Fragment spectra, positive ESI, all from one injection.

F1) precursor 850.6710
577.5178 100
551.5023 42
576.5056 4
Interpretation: Lipid HexCer 42:1;O3 (C48H93NO9, [M+Na]+); chains and positions are not fixed. This ion alone may not settle the call. RT = 706 s

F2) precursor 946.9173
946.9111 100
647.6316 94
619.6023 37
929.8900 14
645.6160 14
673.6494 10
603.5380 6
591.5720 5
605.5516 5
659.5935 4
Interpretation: Ion C61H120NO5+, likely [M+NH4]+ of C61H116O5; structure open. Class: Glycerolipids. RT = 709 s.
Fragment ions: m/z 591.5720 C39H75O3+; m/z 605.5516 C39H73O4+; m/z 619.6023 C41H79O3+; m/z 645.6160 C43H81O3+; m/z 647.6316 C43H83O3+; m/z 673.6494 C45H85O3+; m/z 929.8900 C61H117O5+ loss of NH3; m/z 946.9111 C61H120NO5+ precursor

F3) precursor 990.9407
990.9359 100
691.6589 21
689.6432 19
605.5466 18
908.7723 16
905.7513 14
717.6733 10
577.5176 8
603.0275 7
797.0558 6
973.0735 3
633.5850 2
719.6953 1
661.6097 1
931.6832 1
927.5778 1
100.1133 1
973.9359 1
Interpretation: Lipid: TG 60:1 (C63H120O6, [M+NH4]+). Sum composition; the individual chains are not resolved. RT = 718 s.
Fragment ions: m/z 577.5176 C37H69O4+; m/z 633.5850 C41H77O4+; m/z 689.6432 C45H85O4+; m/z 691.6589 C45H87O4+; m/z 717.6733 C47H89O4+; m/z 719.6953 C47H91O4+; m/z 990.9359 C63H124NO6+ precursor

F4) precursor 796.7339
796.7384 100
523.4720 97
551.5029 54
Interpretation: Ion C49H98NO6+, likely [M+NH4]+ of C49H94O6; structure open. Class: Glycerolipids. RT = 734 s.
Fragment ions: m/z 523.4720 C33H63O4+; m/z 551.5029 C35H67O4+; m/z 796.7384 C49H98NO6+ precursor

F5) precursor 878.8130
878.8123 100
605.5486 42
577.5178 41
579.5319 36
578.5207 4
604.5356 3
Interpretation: Level 3: TG 52:1 | C55H104O6 | [M+NH4]+. RT = 751 s.
Fragment ions: m/z 577.5178 C37H69O4+; m/z 605.5486 C39H73O4+; m/z 878.8123 C55H108NO6+ precursor

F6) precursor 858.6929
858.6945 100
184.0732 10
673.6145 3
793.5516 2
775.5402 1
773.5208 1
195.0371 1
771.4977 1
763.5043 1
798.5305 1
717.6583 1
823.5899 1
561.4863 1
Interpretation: Fragments are those of a phosphatidylcholine. Mass fits PC 41:1, C49H96NO8P, as [M+H]+. RT = 787 s.
Fragment ions: m/z 184.0732 C5H15NO4P+; m/z 561.4863 C36H65O4+; m/z 673.6145 C44H81O4+; m/z 858.6945 C49H97NO8P+ precursor

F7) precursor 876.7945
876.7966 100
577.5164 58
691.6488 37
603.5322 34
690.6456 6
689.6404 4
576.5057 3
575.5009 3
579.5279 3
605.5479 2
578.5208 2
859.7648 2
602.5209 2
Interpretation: Precursor ion composition C55H106NO6+; no structure assigned. RT = 966 s.
Fragment ions: m/z 575.5009 C37H67O4+; m/z 577.5164 C37H69O4+; m/z 603.5322 C39H71O4+; m/z 876.7966 C55H106NO6+ precursor

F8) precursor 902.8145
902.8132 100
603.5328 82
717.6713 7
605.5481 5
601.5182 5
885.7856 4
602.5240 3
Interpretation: [M+NH4]+ of TG 54:3, C57H104O6 (rule-based lipid annotation). RT = 1024 s.
Fragment ions: m/z 601.5182 C39H69O4+; m/z 603.5328 C39H71O4+; m/z 605.5481 C39H73O4+; m/z 902.8132 C57H108NO6+ precursor

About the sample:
Source: Mus musculus
Study design: Male mice of three strains (BKS, BL6, BTBR) with wild-type or db/+ or ob/+ genotypes were fed a control diet or a 54% lard high-fat diet for about 32 weeks. Lipidomics of sciatic nerve was used to find lipid changes linked to diet-induced peripheral neuropathy.
Sample: material: sciatic nerve; strain: BTBR; method: QTOF positive mode; genotype: ob/+ heterozygote; time: 36 weeks of age; treatment: high-fat diet (54% kcal lard)
Dataset: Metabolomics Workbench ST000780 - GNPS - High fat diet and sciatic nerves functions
Tags: Metabolomics Workbench, ST000780, MS analysis
